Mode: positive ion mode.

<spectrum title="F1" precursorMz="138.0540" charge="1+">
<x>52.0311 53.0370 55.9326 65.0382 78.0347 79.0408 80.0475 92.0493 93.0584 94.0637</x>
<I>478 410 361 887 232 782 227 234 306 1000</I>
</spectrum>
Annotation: Composition C7H8NO2+; not identified further. Class: Pyridines and derivatives. Elutes at 0.3 min.
Peak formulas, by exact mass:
53.0370 C4H5+
65.0382 C5H5+
78.0347 C5H4N+
92.0493 C6H6N+
94.0637 C6H8N+

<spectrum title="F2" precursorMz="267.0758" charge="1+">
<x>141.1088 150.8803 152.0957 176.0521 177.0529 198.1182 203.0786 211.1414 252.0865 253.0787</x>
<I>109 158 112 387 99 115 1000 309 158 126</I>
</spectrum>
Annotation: No confident match or formula. Elutes at 0.4 min.

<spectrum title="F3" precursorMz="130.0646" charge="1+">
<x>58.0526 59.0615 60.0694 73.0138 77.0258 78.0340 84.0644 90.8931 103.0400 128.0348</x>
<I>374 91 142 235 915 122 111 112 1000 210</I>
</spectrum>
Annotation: Likely formula C9H7N ([M+H]+, ion C9H8N+). Elutes at 1.0 min.
Candidates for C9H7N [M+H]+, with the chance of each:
0.33 Quinoline, c1ccc2ncccc2c1
0.07 Isoquinoline, c1ccc2cnccc2c1
0.60 none of these
Peak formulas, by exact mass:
78.0340 C5H4N+

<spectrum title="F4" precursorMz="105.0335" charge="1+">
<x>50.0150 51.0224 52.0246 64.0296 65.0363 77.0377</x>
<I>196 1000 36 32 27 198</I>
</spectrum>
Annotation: Ion formula probably C7H5O+. Elutes at 2.0 min.
Candidates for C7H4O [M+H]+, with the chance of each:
0.15 bicyclo[4.1.0]hepta-1,3,5-trien-7-one, O=c1c2ccccc12
0.06 C#CC=CC#CC=O (in silico)
0.03 bicyclo[2.2.0]hexa-1(4),2,5-triene-2-carbaldehyde, O=Cc1cc2ccc1=2
0.76 none of these
Peak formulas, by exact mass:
51.0224 C4H3+
77.0377 C6H5+

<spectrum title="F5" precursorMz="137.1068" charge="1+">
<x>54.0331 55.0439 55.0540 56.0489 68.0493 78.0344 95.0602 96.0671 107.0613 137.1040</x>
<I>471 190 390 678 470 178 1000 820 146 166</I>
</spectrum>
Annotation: Likely formula C8H12N2 ([M+H]+, ion C8H13N2+). Elutes at 0.4 min.
Peak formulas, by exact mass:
54.0331 C3H4N+
55.0540 C4H7+
56.0489 C3H6N+
68.0493 C4H6N+
78.0344 C5H4N+
95.0602 C5H7N2+
107.0613 C6H7N2+

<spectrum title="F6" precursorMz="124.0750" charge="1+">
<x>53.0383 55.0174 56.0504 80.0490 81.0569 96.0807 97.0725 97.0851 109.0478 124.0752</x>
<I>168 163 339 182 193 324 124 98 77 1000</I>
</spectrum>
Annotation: Likely formula C7H9NO ([M+H]+, ion C7H10NO+). Elutes at 0.7 min.
Candidates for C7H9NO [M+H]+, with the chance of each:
0.20 2,6-dimethyl-1H-pyridin-4-one, Cc1cc(=O)cc(C)[nH]1
0.80 none of these
Peak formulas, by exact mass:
53.0383 C4H5+
55.0174 C3H3O+
56.0504 C3H6N+
80.0490 C5H6N+
96.0807 C6H10N+
124.0752 C7H10NO+ (precursor)

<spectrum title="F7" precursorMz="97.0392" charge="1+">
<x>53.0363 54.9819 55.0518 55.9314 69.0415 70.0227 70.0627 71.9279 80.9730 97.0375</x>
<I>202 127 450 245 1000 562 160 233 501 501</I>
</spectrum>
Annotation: Unknown. Elutes at 1.6 min.

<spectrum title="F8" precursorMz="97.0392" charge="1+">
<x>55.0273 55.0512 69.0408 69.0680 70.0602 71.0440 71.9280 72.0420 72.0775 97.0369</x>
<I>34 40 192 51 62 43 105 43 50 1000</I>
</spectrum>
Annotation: No annotation. Elutes at 1.6 min.

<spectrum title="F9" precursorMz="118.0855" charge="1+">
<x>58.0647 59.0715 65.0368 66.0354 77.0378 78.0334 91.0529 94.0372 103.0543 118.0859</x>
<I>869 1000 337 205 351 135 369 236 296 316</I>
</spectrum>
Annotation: Composition C5H12NO2+; not identified further. Elutes at 0.8 min.
Peak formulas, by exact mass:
58.0647 C3H8N+
65.0368 C5H5+
118.0859 C5H12NO2+ (precursor)

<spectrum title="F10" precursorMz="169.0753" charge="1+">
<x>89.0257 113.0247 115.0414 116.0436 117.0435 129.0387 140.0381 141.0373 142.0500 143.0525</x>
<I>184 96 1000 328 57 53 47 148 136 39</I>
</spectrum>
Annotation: Likely formula C11H8N2 ([M+H]+, ion C11H9N2+). Elutes at 1.1 min.
Candidates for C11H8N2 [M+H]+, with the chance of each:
0.38 Norharman, c1ccc2c(c1)[nH]c1cnccc12
0.05 5-Carboline, c1ccc2c(c1)[nH]c1ccncc12
0.04 Carboline, c1ccc2c(c1)[nH]c1ncccc12
0.03 N#CC1C2=CC=NC2=CC2=CCC21
0.50 none of these

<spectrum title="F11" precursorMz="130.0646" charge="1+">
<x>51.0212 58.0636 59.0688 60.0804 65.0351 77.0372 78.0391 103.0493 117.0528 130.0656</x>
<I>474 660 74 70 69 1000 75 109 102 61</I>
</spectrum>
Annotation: Composition C9H8N+; not identified further. Elutes at 1.5 min.
Peak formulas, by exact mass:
51.0212 C4H3+
77.0372 C6H5+
130.0656 C9H8N+ (precursor)

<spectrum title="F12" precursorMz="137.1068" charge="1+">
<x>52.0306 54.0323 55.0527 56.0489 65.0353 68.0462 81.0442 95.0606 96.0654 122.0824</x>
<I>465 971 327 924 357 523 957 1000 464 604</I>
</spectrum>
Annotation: Likely formula C8H12N2 ([M+H]+, ion C8H13N2+). Elutes at 0.4 min.
Peak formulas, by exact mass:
54.0323 C3H4N+
55.0527 C4H7+
56.0489 C3H6N+
81.0442 C4H5N2+
95.0606 C5H7N2+

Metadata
Source: Antarctic bacteria
Mass spectrometer: Agilent QTOF
Preparation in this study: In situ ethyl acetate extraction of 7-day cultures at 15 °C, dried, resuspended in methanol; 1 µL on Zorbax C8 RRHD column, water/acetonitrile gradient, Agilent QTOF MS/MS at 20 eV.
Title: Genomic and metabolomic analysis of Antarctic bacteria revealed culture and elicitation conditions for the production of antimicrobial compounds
Keywords: Metabolome, Antarctic, Bacteria
